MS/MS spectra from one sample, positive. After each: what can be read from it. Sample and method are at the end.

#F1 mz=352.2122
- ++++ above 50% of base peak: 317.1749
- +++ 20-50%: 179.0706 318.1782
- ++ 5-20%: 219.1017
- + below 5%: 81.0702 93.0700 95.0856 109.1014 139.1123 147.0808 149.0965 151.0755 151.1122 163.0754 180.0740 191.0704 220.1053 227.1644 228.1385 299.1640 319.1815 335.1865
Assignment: Ion C19H30NO5+, likely [M+NH4]+ of C19H26O5; structure open. Elutes at 4.6 min.
Assigned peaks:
  179.0706 = C10H11O3+
  219.1017 = C13H15O3+
  317.1749 = C19H25O4+ loss of H2O + NH3

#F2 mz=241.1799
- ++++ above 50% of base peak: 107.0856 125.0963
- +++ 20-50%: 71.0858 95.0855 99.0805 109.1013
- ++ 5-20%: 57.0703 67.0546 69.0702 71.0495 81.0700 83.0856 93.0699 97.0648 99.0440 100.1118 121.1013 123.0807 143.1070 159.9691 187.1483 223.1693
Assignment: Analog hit: FA 18:3;O | [M+H]+ | delta -54.0470 | -C4H6. Ion C14H25O3+, neutral C14H24O3. The formula is firmer than the structure. Elutes at 4.2 min.
Assigned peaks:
  67.0546 = C5H7+
  69.0702 = C5H9+
  71.0858 = C5H11+
  81.0700 = C6H9+
  83.0856 = C6H11+
  93.0699 = C7H9+
  95.0855 = C7H11+
  97.0648 = C6H9O+
  99.0805 = C6H11O+
  107.0856 = C8H11+
  109.1013 = C8H13+
  121.1013 = C9H13+
  123.0807 = C8H11O+
  125.0963 = C8H13O+
  187.1483 = C14H19+ loss of 3 H2O
  223.1693 = C14H23O2+ loss of H2O

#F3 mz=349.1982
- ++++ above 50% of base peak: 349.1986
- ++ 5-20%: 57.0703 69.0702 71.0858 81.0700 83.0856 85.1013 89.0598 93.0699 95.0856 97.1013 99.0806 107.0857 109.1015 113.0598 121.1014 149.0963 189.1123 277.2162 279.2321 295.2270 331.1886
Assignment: Ion C18H30NaO5+, likely [M+Na]+ of C18H30O5; structure open. Elutes at 4.5 min.
Assigned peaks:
  57.0703 = C4H9+
  69.0702 = C5H9+
  71.0858 = C5H11+
  81.0700 = C6H9+
  83.0856 = C6H11+
  85.1013 = C6H13+
  93.0699 = C7H9+
  95.0856 = C7H11+
  97.1013 = C7H13+
  99.0806 = C6H11O+
  107.0857 = C8H11+
  109.1015 = C8H13+
  113.0598 = C6H9O2+
  121.1014 = C9H13+
  149.0963 = C10H13O+
  189.1123 = C9H17O4+
  331.1886 = C18H28NaO4+ loss of H2O
  349.1986 = C18H30NaO5+ (precursor)

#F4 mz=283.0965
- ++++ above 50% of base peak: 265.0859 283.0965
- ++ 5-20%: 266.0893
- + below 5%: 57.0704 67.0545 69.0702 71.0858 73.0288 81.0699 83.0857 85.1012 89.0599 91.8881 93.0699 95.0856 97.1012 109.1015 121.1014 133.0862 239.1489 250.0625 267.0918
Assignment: Ion formula C17H15O4+; adduct and structure open. Elutes at 4.9 min.
Assigned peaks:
  69.0702 = C5H9+
  265.0859 = C17H13O3+ loss of H2O
  283.0965 = C17H15O4+ (precursor)

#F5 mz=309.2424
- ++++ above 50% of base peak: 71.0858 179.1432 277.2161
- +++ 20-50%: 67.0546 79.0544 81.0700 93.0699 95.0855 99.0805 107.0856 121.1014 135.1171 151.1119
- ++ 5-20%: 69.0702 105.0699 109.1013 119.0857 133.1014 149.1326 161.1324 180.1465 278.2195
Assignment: Ion formula C19H33O3+; adduct and structure open. Likely class: Fatty Acyls. Elutes at 6.4 min.
Assigned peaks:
  67.0546 = C5H7+
  69.0702 = C5H9+
  71.0858 = C5H11+
  79.0544 = C6H7+
  81.0700 = C6H9+
  93.0699 = C7H9+
  95.0855 = C7H11+
  99.0805 = C6H11O+
  105.0699 = C8H9+
  107.0856 = C8H11+
  109.1013 = C8H13+
  119.0857 = C9H11+
  121.1014 = C9H13+
  133.1014 = C10H13+
  135.1171 = C10H15+
  149.1326 = C11H17+
  151.1119 = C10H15O+
  161.1324 = C12H17+
  179.1432 = C12H19O+
  277.2161 = C18H29O2+ loss of CH4O

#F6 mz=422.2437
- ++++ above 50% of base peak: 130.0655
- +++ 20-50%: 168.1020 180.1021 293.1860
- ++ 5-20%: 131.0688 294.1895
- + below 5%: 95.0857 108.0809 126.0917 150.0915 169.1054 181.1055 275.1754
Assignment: Ion C25H32N3O3+, likely [M+H]+ of C25H31N3O3; structure open. Elutes at 4.2 min.
Assigned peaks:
  108.0809 = C7H10N+
  130.0655 = C9H8N+
  150.0915 = C9H12NO+
  168.1020 = C9H14NO2+
  180.1021 = C10H14NO2+
  293.1860 = C16H25N2O3+

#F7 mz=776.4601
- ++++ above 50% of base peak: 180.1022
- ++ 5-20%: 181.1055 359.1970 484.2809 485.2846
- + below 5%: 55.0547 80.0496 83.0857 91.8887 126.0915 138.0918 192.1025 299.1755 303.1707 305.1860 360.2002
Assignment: No annotation. Elutes at 4.4 min.

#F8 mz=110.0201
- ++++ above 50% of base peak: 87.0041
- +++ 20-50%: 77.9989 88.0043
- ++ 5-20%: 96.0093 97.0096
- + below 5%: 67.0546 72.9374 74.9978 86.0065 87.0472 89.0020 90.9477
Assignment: No annotation. Elutes at 5.8 min.

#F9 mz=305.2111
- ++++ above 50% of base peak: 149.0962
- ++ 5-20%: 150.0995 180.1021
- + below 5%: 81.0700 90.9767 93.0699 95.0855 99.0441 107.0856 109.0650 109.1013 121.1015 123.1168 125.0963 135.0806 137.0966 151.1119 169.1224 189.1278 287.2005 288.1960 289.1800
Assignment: Ion C19H29O3+, likely [M+H]+ of C19H28O3; structure open. Elutes at 4.2 min.
Possible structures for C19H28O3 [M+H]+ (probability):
  Cc1cc(C)c2c(c1C)OC(C)(CCCC(C)C(=O)O)CC2 (in silico): 0.15
  something else: 0.85
Assigned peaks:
  149.0962 = C10H13O+

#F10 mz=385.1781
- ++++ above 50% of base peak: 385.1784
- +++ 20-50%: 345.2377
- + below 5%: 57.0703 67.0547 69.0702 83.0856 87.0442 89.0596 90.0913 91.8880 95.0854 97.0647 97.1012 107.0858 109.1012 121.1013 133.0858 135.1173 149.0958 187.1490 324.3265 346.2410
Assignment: Unknown. Elutes at 6.0 min.

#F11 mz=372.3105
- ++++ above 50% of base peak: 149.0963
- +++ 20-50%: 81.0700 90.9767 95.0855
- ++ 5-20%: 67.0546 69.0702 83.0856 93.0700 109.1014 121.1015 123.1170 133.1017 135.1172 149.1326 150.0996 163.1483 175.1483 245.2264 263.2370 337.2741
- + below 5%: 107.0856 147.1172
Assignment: [M+NH4]+ of MG 18:2, C21H38O4. Elutes at 6.3 min.
Assigned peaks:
  67.0546 = C5H7+
  69.0702 = C5H9+
  81.0700 = C6H9+
  83.0856 = C6H11+
  93.0700 = C7H9+
  95.0855 = C7H11+
  107.0856 = C8H11+
  109.1014 = C8H13+
  121.1015 = C9H13+
  123.1170 = C9H15+
  133.1017 = C10H13+
  135.1172 = C10H15+
  147.1172 = C11H15+
  149.0963 = C10H13O+
  149.1326 = C11H17+
  163.1483 = C12H19+
  175.1483 = C13H19+
  245.2264 = C18H29+
  263.2370 = C18H31O+
  337.2741 = C21H37O3+ loss of H2O + NH3

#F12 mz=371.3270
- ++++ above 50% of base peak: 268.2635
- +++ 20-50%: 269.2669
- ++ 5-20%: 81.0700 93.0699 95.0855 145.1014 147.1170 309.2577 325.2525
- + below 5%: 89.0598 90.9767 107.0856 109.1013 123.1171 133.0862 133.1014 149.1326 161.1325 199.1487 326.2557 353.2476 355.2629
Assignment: Ion formula C21H43N2O3+; adduct and structure open. Elutes at 4.7 min.
Assigned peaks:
  81.0700 = C6H9+
  93.0699 = C7H9+
  95.0855 = C7H11+
  145.1014 = C11H13+
  147.1170 = C11H15+
  268.2635 = C17H34NO+

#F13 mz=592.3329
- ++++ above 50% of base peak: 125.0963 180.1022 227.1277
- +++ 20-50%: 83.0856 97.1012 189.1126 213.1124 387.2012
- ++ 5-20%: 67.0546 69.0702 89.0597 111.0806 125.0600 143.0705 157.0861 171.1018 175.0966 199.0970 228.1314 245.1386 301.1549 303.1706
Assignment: Ion formula C28H50NO12+; adduct and structure open. Elutes at 4.5 min.
Assigned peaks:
  67.0546 = C5H7+
  69.0702 = C5H9+
  83.0856 = C6H11+
  89.0597 = C4H9O2+
  97.1012 = C7H13+
  111.0806 = C7H11O+
  125.0600 = C7H9O2+
  125.0963 = C8H13O+
  143.0705 = C7H11O3+
  157.0861 = C8H13O3+
  171.1018 = C9H15O3+
  175.0966 = C8H15O4+
  180.1022 = C10H14NO2+
  189.1126 = C9H17O4+
  199.0970 = C10H15O4+
  213.1124 = C11H17O4+
  227.1277 = C12H19O4+
  245.1386 = C12H21O5+
  387.2012 = C19H31O8+

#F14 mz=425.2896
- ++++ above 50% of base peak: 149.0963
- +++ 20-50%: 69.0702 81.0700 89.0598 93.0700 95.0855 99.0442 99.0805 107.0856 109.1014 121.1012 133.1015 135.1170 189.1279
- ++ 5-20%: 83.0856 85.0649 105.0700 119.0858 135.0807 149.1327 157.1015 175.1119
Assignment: Tentative composition C24H41O6+. Elutes at 4.6 min.
Assigned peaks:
  69.0702 = C5H9+
  81.0700 = C6H9+
  83.0856 = C6H11+
  85.0649 = C5H9O+
  93.0700 = C7H9+
  95.0855 = C7H11+
  99.0442 = C5H7O2+
  99.0805 = C6H11O+
  105.0700 = C8H9+
  107.0856 = C8H11+
  109.1014 = C8H13+
  119.0858 = C9H11+
  121.1012 = C9H13+
  133.1015 = C10H13+
  135.0807 = C9H11O+
  135.1170 = C10H15+
  149.0963 = C10H13O+
  149.1327 = C11H17+
  157.1015 = C12H13+
  175.1119 = C12H15O+
  189.1279 = C13H17O+

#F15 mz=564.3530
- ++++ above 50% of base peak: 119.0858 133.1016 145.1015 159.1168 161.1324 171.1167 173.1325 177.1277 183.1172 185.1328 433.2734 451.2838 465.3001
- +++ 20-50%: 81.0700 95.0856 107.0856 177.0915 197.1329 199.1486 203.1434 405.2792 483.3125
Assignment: Ion C31H50NO8+, likely [M+NH4]+ of C31H46O8; structure open. Elutes at 4.2 min.
Assigned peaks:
  81.0700 = C6H9+
  95.0856 = C7H11+
  107.0856 = C8H11+
  119.0858 = C9H11+
  133.1016 = C10H13+
  145.1015 = C11H13+
  159.1168 = C12H15+
  161.1324 = C12H17+
  171.1167 = C13H15+
  173.1325 = C13H17+
  177.0915 = C11H13O2+
  177.1277 = C12H17O+
  183.1172 = C14H15+
  185.1328 = C14H17+
  197.1329 = C15H17+
  199.1486 = C15H19+
  203.1434 = C14H19O+
  405.2792 = C28H37O2+
  433.2734 = C29H37O3+
  451.2838 = C29H39O4+
  465.3001 = C30H41O4+ loss of CH9NO4
  483.3125 = C30H43O5+ loss of CH7NO3

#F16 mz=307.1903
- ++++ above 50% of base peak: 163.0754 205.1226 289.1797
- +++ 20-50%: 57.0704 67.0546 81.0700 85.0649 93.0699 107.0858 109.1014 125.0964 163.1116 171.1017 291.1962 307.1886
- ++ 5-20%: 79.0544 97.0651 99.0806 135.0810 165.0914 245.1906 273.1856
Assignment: Ion formula C18H27O4+; adduct and structure open. Elutes at 4.4 min.
Assigned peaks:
  57.0704 = C4H9+
  67.0546 = C5H7+
  79.0544 = C6H7+
  81.0700 = C6H9+
  85.0649 = C5H9O+
  93.0699 = C7H9+
  97.0651 = C6H9O+
  99.0806 = C6H11O+
  107.0858 = C8H11+
  109.1014 = C8H13+
  125.0964 = C8H13O+
  135.0810 = C9H11O+
  163.0754 = C10H11O2+
  163.1116 = C11H15O+
  165.0914 = C10H13O2+
  171.1017 = C9H15O3+
  205.1226 = C13H17O2+
  245.1906 = C17H25O+ loss of CH2O3
  289.1797 = C18H25O3+ loss of H2O
  307.1886 = C18H27O4+ (precursor)

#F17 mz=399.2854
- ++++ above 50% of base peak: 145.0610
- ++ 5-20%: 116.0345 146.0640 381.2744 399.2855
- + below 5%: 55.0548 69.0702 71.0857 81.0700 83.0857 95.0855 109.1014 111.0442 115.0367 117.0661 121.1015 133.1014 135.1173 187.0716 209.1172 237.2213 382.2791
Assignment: Ion formula C21H39N2O5+; adduct and structure open. Likely class: Carboxylic acids and derivatives. Elutes at 5.2 min.
Assigned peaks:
  116.0345 = C4H6NO3+
  145.0610 = C5H9N2O3+
  187.0716 = C7H11N2O4+
  381.2744 = C21H37N2O4+ loss of H2O
  399.2855 = C21H39N2O5+ (precursor)

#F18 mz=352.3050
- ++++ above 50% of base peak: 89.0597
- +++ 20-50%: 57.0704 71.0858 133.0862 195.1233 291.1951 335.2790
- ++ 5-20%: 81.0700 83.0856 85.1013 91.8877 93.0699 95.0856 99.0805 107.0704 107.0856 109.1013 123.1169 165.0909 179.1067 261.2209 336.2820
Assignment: Ion C18H42NO5+, likely [M+NH4]+ of C18H38O5; structure open. Elutes at 5.4 min.
Possible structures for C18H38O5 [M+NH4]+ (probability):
  2-[2-[2-(2-decoxyethoxy)ethoxy]ethoxy]ethanol, CCCCCCCCCCOCCOCCOCCOCCO: 0.44
  2-[2-[2-[2-(8-methylnonoxy)ethoxy]ethoxy]ethoxy]ethanol, CC(C)CCCCCCCOCCOCCOCCOCCO: 0.04
  something else: 0.52
Assigned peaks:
  57.0704 = C4H9+
  71.0858 = C5H11+
  81.0700 = C6H9+
  83.0856 = C6H11+
  85.1013 = C6H13+
  93.0699 = C7H9+
  95.0856 = C7H11+
  99.0805 = C6H11O+
  107.0704 = C4H11O3+
  107.0856 = C8H11+
  109.1013 = C8H13+
  123.1169 = C9H15+
  195.1233 = C8H19O5+
  335.2790 = C18H39O5+ loss of NH3

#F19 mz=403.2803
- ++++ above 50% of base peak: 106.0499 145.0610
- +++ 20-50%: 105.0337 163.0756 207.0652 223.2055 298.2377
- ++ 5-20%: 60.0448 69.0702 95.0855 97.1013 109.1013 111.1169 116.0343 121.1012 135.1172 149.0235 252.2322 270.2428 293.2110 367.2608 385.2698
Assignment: Ion C20H39N2O6+, likely [M+H]+ of C20H38N2O6; structure open. Elutes at 4.9 min.
Possible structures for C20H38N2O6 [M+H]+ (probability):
  CC(C)CCCCCCCCCC(O)CC(=O)NCC(=O)NC(CO)C(=O)O (in silico): 0.12
  CCCCCCCCCCCCC(O)CC(=O)NCC(=O)NC(CO)C(=O)O (in silico): 0.06
  something else: 0.82
Assigned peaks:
  60.0448 = C2H6NO+
  69.0702 = C5H9+
  95.0855 = C7H11+
  97.1013 = C7H13+
  105.0337 = C7H5O+
  106.0499 = C3H8NO3+
  109.1013 = C8H13+
  111.1169 = C8H15+
  116.0343 = C4H6NO3+
  121.1012 = C9H13+
  135.1172 = C10H15+
  145.0610 = C5H9N2O3+
  149.0235 = C8H5O3+
  163.0756 = C10H11O2+
  207.0652 = C11H11O4+
  223.2055 = C15H27O+
  252.2322 = C16H30NO+
  270.2428 = C16H32NO2+
  293.2110 = C18H29O3+
  298.2377 = C17H32NO3+
  385.2698 = C20H37N2O5+ loss of H2O

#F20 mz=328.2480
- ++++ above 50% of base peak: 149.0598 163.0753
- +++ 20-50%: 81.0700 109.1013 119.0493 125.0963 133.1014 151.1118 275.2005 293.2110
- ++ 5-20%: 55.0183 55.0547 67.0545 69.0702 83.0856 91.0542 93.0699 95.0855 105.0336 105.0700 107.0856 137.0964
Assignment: Ion formula C18H34NO4+; adduct and structure open. Elutes at 5.3 min.
Assigned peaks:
  55.0183 = C3H3O+
  55.0547 = C4H7+
  67.0545 = C5H7+
  69.0702 = C5H9+
  81.0700 = C6H9+
  83.0856 = C6H11+
  91.0542 = C7H7+
  93.0699 = C7H9+
  95.0855 = C7H11+
  105.0336 = C7H5O+
  105.0700 = C8H9+
  107.0856 = C8H11+
  109.1013 = C8H13+
  119.0493 = C8H7O+
  125.0963 = C8H13O+
  133.1014 = C10H13+
  137.0964 = C9H13O+
  149.0598 = C9H9O2+
  151.1118 = C10H15O+
  163.0753 = C10H11O2+
  275.2005 = C18H27O2+ loss of 2 H2O + NH3
  293.2110 = C18H29O3+ loss of H2O + NH3

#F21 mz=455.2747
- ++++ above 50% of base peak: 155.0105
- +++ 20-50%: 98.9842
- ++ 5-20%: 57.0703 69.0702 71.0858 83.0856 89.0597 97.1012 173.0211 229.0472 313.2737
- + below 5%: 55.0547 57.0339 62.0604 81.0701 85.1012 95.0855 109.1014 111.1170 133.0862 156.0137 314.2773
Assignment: Ion C21H44O8P+, likely [M+H]+ of C21H43O8P; structure open. Elutes at 5.3 min.
Assigned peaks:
  57.0339 = C3H5O+
  57.0703 = C4H9+
  69.0702 = C5H9+
  71.0858 = C5H11+
  81.0701 = C6H9+
  83.0856 = C6H11+
  85.1012 = C6H13+
  89.0597 = C4H9O2+
  95.0855 = C7H11+
  97.1012 = C7H13+
  98.9842 = H4O4P+
  155.0105 = C3H8O5P+
  173.0211 = C3H10O6P+
  229.0472 = C6H14O7P+
  313.2737 = C19H37O3+

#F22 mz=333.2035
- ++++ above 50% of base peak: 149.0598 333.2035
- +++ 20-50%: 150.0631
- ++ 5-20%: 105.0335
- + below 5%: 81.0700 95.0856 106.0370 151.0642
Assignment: Ion formula C18H30NaO4+; adduct and structure open. This ion alone may not settle the call. Elutes at 5.3 min.
Assigned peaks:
  105.0335 = C7H5O+
  149.0598 = C9H9O2+
  333.2035 = C18H30NaO4+ (precursor)

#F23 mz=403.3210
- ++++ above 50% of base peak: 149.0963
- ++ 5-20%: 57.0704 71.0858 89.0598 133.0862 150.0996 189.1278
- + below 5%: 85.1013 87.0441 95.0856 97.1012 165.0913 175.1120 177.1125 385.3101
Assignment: Tentative composition C26H43O3+. Elutes at 5.8 min.
Assigned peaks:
  57.0704 = C4H9+
  71.0858 = C5H11+
  85.1013 = C6H13+
  149.0963 = C10H13O+
  189.1278 = C13H17O+

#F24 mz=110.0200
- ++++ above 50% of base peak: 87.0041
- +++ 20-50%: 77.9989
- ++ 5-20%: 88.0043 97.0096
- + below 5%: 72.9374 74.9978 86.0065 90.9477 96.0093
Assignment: Unknown. Elutes at 5.4 min.

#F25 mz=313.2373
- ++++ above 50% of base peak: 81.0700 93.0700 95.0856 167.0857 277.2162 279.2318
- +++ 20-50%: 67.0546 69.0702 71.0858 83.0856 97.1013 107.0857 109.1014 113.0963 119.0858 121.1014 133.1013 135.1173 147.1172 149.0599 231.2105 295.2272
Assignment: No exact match. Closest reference: FA 18:2;O ([M+H-H2O]+ 279.2319), shifted by +34.0055 (+H2O2). That gives C18H33O4+. Treat the relationship as a lead only. Elutes at 4.5 min.
Assigned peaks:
  67.0546 = C5H7+
  69.0702 = C5H9+
  71.0858 = C5H11+
  81.0700 = C6H9+
  83.0856 = C6H11+
  93.0700 = C7H9+
  95.0856 = C7H11+
  97.1013 = C7H13+
  107.0857 = C8H11+
  109.1014 = C8H13+
  119.0858 = C9H11+
  121.1014 = C9H13+
  133.1013 = C10H13+
  135.1173 = C10H15+
  147.1172 = C11H15+
  277.2162 = C18H29O2+ loss of 2 H2O
  295.2272 = C18H31O3+ loss of H2O

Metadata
Organism or sample type: Homo sapiens
Instrument: Q Exactive
Study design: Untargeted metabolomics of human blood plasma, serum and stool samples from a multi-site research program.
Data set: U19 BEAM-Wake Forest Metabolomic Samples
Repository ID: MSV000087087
